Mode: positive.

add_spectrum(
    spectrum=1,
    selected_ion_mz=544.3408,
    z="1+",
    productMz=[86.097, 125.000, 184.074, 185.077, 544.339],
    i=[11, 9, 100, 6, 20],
    assignment=["C5H12N+", "C2H6O4P+", "C5H15NO4P+", "", "C28H51NO7P+ precursor"]
)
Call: lysophosphatidylcholine; LPC 20:4; C28H50NO7P; [M+H]+. Retention time: 11.2 min.

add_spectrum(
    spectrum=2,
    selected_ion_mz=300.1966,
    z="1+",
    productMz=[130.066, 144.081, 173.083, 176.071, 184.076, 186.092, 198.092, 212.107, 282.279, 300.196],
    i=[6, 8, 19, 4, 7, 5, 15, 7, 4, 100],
    assignment=["C9H8N+", "C10H10N+", "C11H11NO+•", "C10H10NO2+", "C12H10NO+", "C12H12NO+", "C13H12NO+", "C14H14NO+ loss of C5H12O", "", "C19H26NO2+ precursor"]
)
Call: [M+H]+ of C19H25NO2; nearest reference C(CCC)CCC=CCc1c(C)c(O)c2ccccc2[n+]1[O-], or a close isomer. Retention time: 10.9 min.

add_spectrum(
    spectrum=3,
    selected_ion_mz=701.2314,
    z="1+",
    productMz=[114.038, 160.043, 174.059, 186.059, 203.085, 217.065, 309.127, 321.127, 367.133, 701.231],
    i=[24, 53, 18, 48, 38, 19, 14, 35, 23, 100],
    assignment=["C5H8NS+", "C6H10NO2S+", "C7H12NO2S+", "C8H12NO2S+", "", "", "", "C16H21N2O3S+", "C17H23N2O5S+", "C23H45N2O20S+ precursor"]
)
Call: The ion is best explained as C23H45N2O20S+. Retention time: 9.6 min.

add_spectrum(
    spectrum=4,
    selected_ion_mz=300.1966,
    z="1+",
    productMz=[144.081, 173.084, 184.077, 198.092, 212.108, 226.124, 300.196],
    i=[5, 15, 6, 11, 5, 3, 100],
    assignment=["C10H10N+", "C11H11NO+•", "C12H10NO+", "C13H12NO+", "C14H14NO+ loss of C5H12O", "C15H16NO+ loss of C4H10O", "C19H26NO2+ precursor"]
)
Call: Formula C19H25NO2 ([M+H]+), rings plus double bonds: 8. No structure assigned. Retention time: 10.9 min.

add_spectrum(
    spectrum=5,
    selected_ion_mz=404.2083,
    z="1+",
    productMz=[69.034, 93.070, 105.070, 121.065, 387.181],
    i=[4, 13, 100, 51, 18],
    assignment=["C4H5O+", "C7H9+", "C8H9+", "C8H9O+", "C22H27O6+ loss of NH3"]
)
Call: C22H30NO6+; most likely C22H26O6 as [M+NH4]+. No structure assigned. Confidence 0.95. Retention time: 9.6 min.
Possible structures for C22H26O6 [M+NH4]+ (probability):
  Cc1ccc(C2OC3COC(c4ccc(C)cc4)OC3C(C(O)CO)O2)cc1, p=0.47
  Cc1ccc(C2OCC(C(O)C(O)C3COC(c4ccc(C)cc4)O3)O2)cc1, p=0.09
  Cc1ccccc1C1OC2COC(c3ccccc3C)OC2C(C(O)CO)O1, p=0.04
  Cc1ccc(C2OCC(C3OC(c4ccc(C)cc4)OC3C(O)CO)O2)cc1, p=0.03
  something else, p=0.37

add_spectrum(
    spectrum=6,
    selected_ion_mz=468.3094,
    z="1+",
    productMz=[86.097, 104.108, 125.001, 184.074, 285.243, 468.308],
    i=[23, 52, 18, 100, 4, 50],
    assignment=["C5H12N+", "C5H14NO+", "C2H6O4P+", "C5H15NO4P+", "C17H33O3+", "C22H47NO7P+ precursor"]
)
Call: lysophosphatidylcholine; LPC 14:0; C22H46NO7P; [M+H]+. Retention time: 10.5 min.

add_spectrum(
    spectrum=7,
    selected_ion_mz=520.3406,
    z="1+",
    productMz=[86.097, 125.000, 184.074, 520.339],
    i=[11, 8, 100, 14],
    assignment=["C5H12N+", "C2H6O4P+", "C5H15NO4P+", "C26H51NO7P+ precursor"]
)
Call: C26H51NO7P+; most likely C26H50NO7P as [M+H]+. No structure assigned. Class: Glycerophospholipids. Confidence 0.92. Retention time: 11.1 min.

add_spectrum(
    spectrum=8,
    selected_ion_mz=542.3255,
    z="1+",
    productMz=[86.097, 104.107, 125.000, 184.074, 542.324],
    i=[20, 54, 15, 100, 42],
    assignment=["C5H12N+", "C5H14NO+", "C2H6O4P+", "C5H15NO4P+", "C28H49NO7P+ precursor"]
)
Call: lysophosphatidylcholine; LPC 20:5; C28H48NO7P; [M+H]+. Retention time: 10.8 min.

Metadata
Organism: Mus musculus
Mass spectrometer: impact II
Preparation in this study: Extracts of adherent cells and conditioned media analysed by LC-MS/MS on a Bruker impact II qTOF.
Strain: RAW264.7
Treatment: exposed to B. thailandensis
Material: conditioned medium
Dose: MOI 200
Time: 3 h post exposure
Study: Burkholderia thailandensis-exposed Murine Airway Epithelial and Murine Macrophage Cells and Monocultures
Accession: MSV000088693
